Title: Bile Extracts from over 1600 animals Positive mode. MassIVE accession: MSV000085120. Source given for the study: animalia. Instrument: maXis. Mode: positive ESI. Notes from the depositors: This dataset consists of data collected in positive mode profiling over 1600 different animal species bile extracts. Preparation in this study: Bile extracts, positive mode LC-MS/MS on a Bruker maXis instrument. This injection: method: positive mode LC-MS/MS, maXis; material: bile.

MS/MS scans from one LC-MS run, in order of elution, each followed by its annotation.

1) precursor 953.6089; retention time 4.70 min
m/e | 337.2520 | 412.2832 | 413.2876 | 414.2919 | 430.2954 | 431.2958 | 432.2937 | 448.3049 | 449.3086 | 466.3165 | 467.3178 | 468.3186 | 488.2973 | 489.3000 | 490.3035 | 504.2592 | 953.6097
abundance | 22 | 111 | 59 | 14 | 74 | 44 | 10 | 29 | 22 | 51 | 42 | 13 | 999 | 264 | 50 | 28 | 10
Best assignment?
Composition C52H86N2NaO12+; not identified further. Estimated probability 1.00.

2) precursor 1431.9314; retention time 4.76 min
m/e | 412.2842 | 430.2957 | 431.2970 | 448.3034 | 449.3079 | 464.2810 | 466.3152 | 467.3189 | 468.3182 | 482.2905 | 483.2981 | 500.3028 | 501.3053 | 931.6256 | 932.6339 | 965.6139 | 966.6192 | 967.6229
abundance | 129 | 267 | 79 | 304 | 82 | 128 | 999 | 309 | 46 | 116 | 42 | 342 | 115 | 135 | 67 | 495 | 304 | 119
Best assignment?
Unassigned.

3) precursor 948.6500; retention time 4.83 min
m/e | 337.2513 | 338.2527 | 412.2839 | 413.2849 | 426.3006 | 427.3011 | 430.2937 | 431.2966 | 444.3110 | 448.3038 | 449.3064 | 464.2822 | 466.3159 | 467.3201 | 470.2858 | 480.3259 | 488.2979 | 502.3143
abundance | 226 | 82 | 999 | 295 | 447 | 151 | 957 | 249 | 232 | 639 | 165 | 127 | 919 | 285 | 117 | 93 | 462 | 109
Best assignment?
Composition C52H90N3O12+; not identified further. Another ion of the same compound would help confirm this. Estimated probability 0.93.
Peak assignments: 444.3110 C27H42NO4+; 426.3006 C27H40NO3+

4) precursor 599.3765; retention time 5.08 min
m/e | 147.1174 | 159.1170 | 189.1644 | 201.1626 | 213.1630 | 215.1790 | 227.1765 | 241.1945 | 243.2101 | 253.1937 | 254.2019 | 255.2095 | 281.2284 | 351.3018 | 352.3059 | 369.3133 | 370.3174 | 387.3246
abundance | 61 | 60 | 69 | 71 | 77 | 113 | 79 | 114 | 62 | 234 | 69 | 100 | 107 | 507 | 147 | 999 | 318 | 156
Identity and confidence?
Likely formula C32H54O10 ([M+H]+, ion C32H55O10+). Estimated probability 0.95.
Peak assignments: 387.3246 C26H43O2+; 369.3133 C26H41O+; 281.2284 C21H29+; 255.2095 C19H27+; 253.1937 C19H25+; 243.2101 C18H27+; 241.1945 C18H25+; 215.1790 C16H23+; 213.1630 C16H21+; 201.1626 C15H21+; 189.1644 C14H21+; 159.1170 C12H15+; 147.1174 C11H15+

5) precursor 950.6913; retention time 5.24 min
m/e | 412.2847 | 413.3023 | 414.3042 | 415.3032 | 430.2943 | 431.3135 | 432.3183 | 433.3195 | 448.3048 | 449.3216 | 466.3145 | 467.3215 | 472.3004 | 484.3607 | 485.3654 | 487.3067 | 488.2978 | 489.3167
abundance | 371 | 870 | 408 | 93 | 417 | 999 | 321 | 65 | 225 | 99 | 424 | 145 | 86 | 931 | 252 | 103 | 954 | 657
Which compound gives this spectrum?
Composition C54H96NO12+; not identified further. Another ion of the same compound would help confirm this. Estimated probability 0.92.
Peak assignments: 487.3067 C29H43O6+; 472.3004 C35H38N+; 467.3215 C23H47O9+; 449.3216 C34H41+; 448.3048 C26H42NO5+; 431.3135 C27H43O4+; 430.2943 C26H40NO4+; 413.3023 C27H41O3+; 412.2847 C26H38NO3+

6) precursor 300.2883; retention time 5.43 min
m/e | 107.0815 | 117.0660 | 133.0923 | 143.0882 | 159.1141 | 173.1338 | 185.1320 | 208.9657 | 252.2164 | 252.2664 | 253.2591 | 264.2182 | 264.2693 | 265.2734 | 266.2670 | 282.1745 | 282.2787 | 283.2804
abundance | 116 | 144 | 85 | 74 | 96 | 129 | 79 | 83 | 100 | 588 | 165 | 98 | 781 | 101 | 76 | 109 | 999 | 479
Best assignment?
Likely formula C18H37NO2 ([M+H]+, ion C18H38NO2+). Estimated probability 0.90.
Peak assignments: 282.2787 C18H36NO+ loss of H2O; 264.2693 C18H34N+ loss of 2 H2O; 252.2664 C17H34N+ loss of CH4O2

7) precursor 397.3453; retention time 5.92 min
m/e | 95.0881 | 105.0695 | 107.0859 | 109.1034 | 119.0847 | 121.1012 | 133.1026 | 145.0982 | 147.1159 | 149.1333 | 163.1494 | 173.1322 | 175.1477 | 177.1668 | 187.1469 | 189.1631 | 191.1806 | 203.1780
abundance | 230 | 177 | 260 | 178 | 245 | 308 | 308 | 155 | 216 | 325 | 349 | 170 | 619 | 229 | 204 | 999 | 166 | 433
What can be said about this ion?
Composition C28H45O+; not identified further. Estimated probability 0.97.
Peak assignments: 203.1780 C15H23+; 191.1806 C14H23+; 189.1631 C14H21+; 187.1469 C14H19+; 175.1477 C13H19+; 173.1322 C13H17+; 163.1494 C12H19+; 149.1333 C11H17+; 147.1159 C11H15+; 133.1026 C10H13+; 121.1012 C9H13+; 119.0847 C9H11+; 107.0859 C8H11+; 105.0695 C8H9+

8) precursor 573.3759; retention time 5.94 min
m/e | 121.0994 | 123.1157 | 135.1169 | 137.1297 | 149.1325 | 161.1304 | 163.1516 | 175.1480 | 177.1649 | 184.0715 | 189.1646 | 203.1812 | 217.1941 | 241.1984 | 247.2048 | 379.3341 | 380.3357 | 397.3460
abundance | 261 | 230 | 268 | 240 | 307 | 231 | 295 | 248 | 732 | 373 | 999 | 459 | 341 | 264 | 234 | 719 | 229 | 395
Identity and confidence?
Best formula C34H52O7 as [M+H]+; not identified further.
Peak assignments: 397.3460 C28H45O+; 379.3341 C28H43+; 247.2048 C17H27O+; 217.1941 C16H25+; 203.1812 C15H23+; 189.1646 C14H21+; 177.1649 C13H21+; 175.1480 C13H19+; 149.1325 C11H17+; 135.1169 C10H15+; 123.1157 C9H15+

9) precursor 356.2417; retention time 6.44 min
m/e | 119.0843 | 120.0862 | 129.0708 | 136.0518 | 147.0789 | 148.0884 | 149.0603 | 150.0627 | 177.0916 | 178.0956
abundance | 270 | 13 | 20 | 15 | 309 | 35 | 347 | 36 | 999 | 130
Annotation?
Putatively Piperonyl butoxide (C19H30O5, [M+NH4]+): CCCCOCCOCCOCc1cc2c(cc1CCC)OCO2.
Peak assignments: 177.0916 C11H13O2+ (piece *Cc1cc2c(cc1CCC)OCO2); 149.0603 C9H9O2+; 129.0708 C10H9+; 119.0843 C9H11+
